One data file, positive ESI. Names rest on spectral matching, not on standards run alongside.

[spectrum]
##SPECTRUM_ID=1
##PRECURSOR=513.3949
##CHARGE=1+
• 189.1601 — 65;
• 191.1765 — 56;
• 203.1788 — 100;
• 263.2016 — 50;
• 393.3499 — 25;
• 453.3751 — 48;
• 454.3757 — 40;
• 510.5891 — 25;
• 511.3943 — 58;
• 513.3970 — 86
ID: Fragment formulas: 453.3751 C31H49O2+, 393.3499 C29H45+, 263.2016 C17H27O2+, 203.1788 C15H23+. The ion is C33H53O4+. Retention time: 5.7 min.

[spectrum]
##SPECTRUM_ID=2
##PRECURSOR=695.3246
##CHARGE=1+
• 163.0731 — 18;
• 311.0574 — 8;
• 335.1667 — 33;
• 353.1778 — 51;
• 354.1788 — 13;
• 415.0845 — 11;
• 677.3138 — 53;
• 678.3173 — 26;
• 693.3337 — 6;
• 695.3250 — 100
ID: Fragments: 677.3138 C37H43F2N4O6+, 415.0845 C19H13F2N4O5+. Formula C37H44F2N4O7 ([M+H]+), rings plus double bonds: 17. No structure assigned. Retention time: 4.6 min.

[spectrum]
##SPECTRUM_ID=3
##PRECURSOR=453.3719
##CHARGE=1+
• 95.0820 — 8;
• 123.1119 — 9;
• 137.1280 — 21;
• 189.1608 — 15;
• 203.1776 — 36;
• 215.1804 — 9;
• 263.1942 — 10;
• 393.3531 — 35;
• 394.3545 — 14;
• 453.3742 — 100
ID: Assigned ions: 393.3531 C29H45+, 215.1804 C16H23+, 203.1776 C15H23+. The ion is C31H49O2+. Retention time: 6.4 min.
Structure candidates for C31H48O2 [M+H]+, most likely first: COC(=O)C12CCC(C)(C)CC1C1=CCC3C4(C)CC=CC(C)(C)C4CCC3(C)C1(C)CC2, p=0.21 | COC(=O)C12CCC(C)(C)CC1C1=CCC3C4(C)CCC(=C(C)C)C4CCC3(C)C1(C)CC2, p=0.13 | COC(=O)C12CCC(C)(C)CC1C1=CCC3C4(C)CCC(C)C(C)=C4CCC3(C)C1(C)CC2, p=0.08 | COC(=O)C12CCC(C)(C)CC1C1=CCC3C4(C)CC=C(C(C)C)C4CCC3(C)C1(C)CC2, p=0.05 | COC(=O)C12CCC(C)(C)CC1C1=CCC3C4(C)CCC(C)=C(C)C4CCC3(C)C1(C)CC2, p=0.04 | something else, p=0.49

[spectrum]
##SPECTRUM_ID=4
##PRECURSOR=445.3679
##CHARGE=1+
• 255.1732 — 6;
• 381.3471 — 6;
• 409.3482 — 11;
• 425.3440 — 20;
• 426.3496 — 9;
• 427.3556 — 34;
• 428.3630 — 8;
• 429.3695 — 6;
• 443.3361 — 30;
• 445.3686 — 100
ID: Fragments: 427.3556 C29H47O2+, 409.3482 C29H45O+, 381.3471 C28H45+. The ion is C29H49O3+. Retention time: 5.7 min.

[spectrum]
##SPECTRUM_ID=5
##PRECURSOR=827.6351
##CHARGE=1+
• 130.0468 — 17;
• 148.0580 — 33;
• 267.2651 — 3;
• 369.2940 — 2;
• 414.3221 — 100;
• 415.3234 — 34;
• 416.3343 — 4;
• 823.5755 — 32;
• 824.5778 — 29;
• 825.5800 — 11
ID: The ion is C46H87N2O10+. Class: Carboxylic acids and derivatives. Retention time: 5.1 min.

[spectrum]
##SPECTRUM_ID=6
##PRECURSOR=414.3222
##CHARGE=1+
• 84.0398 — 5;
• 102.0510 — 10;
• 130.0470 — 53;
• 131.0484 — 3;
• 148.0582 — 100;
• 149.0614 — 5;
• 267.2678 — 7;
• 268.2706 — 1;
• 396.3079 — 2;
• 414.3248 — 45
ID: Fragment formulas: 267.2678 C18H35O+, 148.0582 C5H10NO4+. Glu-C18:0, C23H43NO5, [M+H]+, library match (level 2). SMILES CCCCCCCCCCCCCCCCCC(=O)NC(CCC(=O)O)C(=O)O The spectrum does not place double bonds or branches. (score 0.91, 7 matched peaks). Retention time: 5.1 min.

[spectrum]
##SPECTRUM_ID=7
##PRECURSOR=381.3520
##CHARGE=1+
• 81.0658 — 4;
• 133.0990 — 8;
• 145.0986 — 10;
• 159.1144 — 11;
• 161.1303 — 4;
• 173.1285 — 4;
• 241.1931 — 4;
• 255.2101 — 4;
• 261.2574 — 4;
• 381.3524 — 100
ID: Assigned ions: 159.1144 C12H15+, 133.0990 C10H13+. The ion is C28H45+. Class: Steroids and steroid derivatives. Retention time: 5.8 min.

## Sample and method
Source: Homo sapiens
Mass spectrometer: maXis
Clinical group: healthy
Material: skin
Title: DrugMetabolism
